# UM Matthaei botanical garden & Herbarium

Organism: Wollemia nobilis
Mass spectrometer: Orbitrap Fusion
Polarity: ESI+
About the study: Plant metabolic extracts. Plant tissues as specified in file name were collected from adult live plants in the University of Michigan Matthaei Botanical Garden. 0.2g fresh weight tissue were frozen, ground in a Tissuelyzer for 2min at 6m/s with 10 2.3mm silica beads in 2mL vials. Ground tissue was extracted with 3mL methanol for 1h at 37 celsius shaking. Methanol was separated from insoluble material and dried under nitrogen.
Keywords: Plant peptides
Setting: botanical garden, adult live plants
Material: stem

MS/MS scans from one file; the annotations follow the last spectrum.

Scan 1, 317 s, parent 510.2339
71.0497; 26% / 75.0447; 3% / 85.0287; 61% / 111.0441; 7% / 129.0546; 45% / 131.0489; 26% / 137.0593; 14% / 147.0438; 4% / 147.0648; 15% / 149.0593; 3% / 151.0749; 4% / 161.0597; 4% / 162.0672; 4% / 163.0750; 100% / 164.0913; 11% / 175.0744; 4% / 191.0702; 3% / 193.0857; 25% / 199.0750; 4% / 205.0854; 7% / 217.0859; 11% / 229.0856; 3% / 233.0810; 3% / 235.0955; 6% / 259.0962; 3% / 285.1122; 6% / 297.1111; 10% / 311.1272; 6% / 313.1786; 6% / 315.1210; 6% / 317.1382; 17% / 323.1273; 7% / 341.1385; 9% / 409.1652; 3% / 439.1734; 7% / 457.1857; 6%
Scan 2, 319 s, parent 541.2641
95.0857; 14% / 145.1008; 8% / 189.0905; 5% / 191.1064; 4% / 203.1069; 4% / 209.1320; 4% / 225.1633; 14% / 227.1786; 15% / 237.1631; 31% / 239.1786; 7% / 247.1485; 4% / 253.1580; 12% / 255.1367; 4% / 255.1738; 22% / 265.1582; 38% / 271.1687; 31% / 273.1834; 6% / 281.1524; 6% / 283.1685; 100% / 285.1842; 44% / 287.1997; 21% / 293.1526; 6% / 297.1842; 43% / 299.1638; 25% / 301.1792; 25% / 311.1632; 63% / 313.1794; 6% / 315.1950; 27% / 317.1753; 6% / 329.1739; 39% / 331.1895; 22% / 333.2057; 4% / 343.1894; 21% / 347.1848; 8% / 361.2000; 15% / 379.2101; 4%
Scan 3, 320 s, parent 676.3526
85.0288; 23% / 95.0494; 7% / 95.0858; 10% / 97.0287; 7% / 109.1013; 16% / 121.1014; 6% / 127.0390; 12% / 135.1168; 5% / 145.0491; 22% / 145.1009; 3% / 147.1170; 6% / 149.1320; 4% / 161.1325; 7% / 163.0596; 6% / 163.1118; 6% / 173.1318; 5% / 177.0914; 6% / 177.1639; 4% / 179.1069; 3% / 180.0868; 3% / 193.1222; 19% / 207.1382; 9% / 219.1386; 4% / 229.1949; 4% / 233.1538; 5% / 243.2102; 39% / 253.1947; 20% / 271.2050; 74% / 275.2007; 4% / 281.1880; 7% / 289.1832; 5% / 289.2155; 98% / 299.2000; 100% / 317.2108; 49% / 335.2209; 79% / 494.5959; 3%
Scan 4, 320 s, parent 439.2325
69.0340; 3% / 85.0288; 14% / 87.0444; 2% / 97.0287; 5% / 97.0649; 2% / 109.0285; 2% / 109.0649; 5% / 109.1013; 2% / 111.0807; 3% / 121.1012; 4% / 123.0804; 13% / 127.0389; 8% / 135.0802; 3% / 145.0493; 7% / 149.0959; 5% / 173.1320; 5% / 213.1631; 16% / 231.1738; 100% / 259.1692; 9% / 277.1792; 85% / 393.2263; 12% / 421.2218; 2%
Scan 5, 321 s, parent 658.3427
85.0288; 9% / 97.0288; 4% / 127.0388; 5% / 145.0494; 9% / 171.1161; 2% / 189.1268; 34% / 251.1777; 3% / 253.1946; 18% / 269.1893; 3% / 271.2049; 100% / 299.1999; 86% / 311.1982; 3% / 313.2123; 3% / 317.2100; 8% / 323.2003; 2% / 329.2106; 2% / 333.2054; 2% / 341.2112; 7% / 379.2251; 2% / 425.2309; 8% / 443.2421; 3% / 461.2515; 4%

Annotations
1 (510.2339): C25H36NO10+; most likely C25H32O10 as [M+NH4]+. No structure assigned.
Annotated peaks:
- 457.1857 C25H29O8+ (2 H2O + NH3 lost)
- 439.1734 C25H27O7+ (H9NO3 lost)
- 317.1382 C18H21O5+ (C7H15NO5 lost)
- 315.1210 C18H19O5+ (C7H17NO5 lost)
- 313.1786 C20H25O3+ (C5H11NO7 lost)
- 285.1122 C17H17O4+
- 235.0955 C13H15O4+
- 217.0859 C13H13O3+
- 205.0854 C12H13O3+
- 199.0750 C13H11O2+
- 193.0857 C11H13O3+
- 175.0744 C11H11O2+
- 164.0913 C6H14NO4+
- 163.0750 C10H11O2+
- 147.0648 C6H11O4+
- 137.0593 C8H9O2+
- 131.0489 C9H7O+
- 129.0546 C6H9O3+
- 111.0441 C6H7O2+
- 85.0287 C4H5O2+
- 71.0497 C4H7O+
Candidates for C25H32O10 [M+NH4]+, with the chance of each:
- Massonianoside B, COc1cc(C2Oc3c(O)cc(CCCO)cc3C2CO)ccc1OC1OC(C)C(O)C(O)C1O, p=0.16
- COc1cc(C2Oc3cc(CCCO)ccc3OC2COC2OC(C)C(O)C(O)C2O)ccc1O, p=0.05
- other, p=0.79
2 (541.2641): C27H41O11+; most likely C27H40O11 as [M+H]+. No structure assigned. Confidence 0.93.
Annotated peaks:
- 361.2000 C21H29O5+ (C6H12O6 lost)
- 347.1848 C20H27O5+ (C7H14O6 lost)
- 343.1894 C21H27O4+ (C6H14O7 lost)
- 333.2057 C20H29O4+
- 331.1895 C20H27O4+
- 329.1739 C20H25O4+
- 317.1753 C19H25O4+
- 315.1950 C20H27O3+
- 313.1794 C20H25O3+
- 301.1792 C19H25O3+
- 299.1638 C19H23O3+
- 297.1842 C20H25O2+
- 293.1526 C20H21O2+
- 287.1997 C19H27O2+
- 285.1842 C19H25O2+
- 283.1685 C19H23O2+
- 281.1524 C19H21O2+
- 273.1834 C18H25O2+
- 271.1687 C18H23O2+
- 265.1582 C19H21O+
- 255.1738 C18H23O+
- 253.1580 C18H21O+
- 239.1786 C18H23+
- 237.1631 C18H21+
- 227.1786 C17H23+
- 225.1633 C17H21+
- 209.1320 C16H17+
- 191.1064 C12H15O2+
- 189.0905 C12H13O2+
- 145.1008 C11H13+
- 95.0857 C7H11+
3 (676.3526): C32H54NO14+; most likely C32H50O14 as [M+NH4]+. No structure assigned. Confidence 0.98.
Annotated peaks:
- 335.2209 C20H31O4+
- 317.2108 C20H29O3+
- 299.2000 C20H27O2+
- 289.2155 C19H29O2+
- 271.2050 C19H27O+
- 253.1947 C19H25+
- 243.2102 C18H27+
- 233.1538 C15H21O2+
- 219.1386 C14H19O2+
- 207.1382 C13H19O2+
- 193.1222 C12H17O2+
- 177.1639 C13H21+
- 177.0914 C11H13O2+
- 173.1318 C13H17+
- 163.1118 C11H15O+
- 163.0596 C6H11O5+
- 161.1325 C12H17+
- 147.1170 C11H15+
- 145.0491 C6H9O4+
- 135.1168 C10H15+
- 127.0390 C6H7O3+
- 121.1014 C9H13+
- 109.1013 C8H13+
- 97.0287 C5H5O2+
- 95.0858 C7H11+
- 95.0494 C6H7O+
- 85.0288 C4H5O2+
4 (439.2325): Composition C23H35O8+; not identified further. Confidence 0.99.
Annotated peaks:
- 393.2263 C22H33O6+ (CH2O2 lost)
- 277.1792 C17H25O3+ (C6H10O5 lost)
- 259.1692 C17H23O2+ (C6H12O6 lost)
- 231.1738 C16H23O+
- 213.1631 C16H21+
- 173.1320 C13H17+
- 149.0959 C10H13O+
- 145.0493 C6H9O4+
- 127.0389 C6H7O3+
- 123.0804 C8H11O+
- 121.1012 C9H13+
- 109.0649 C7H9O+
- 97.0287 C5H5O2+
- 85.0288 C4H5O2+
5 (658.3427): C32H52NO13+; most likely C32H48O13 as [M+NH4]+. No structure assigned. Likely class: Prenol lipids. Confidence 0.97.
Annotated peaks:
- 461.2515 C26H37O7+ (C6H15NO6 lost)
- 341.2112 C22H29O3+
- 317.2100 C20H29O3+
- 299.1999 C20H27O2+
- 271.2049 C19H27O+
- 253.1946 C19H25+
- 189.1268 C13H17O+
- 145.0494 C6H9O4+
- 127.0388 C6H7O3+
- 85.0288 C4H5O2+
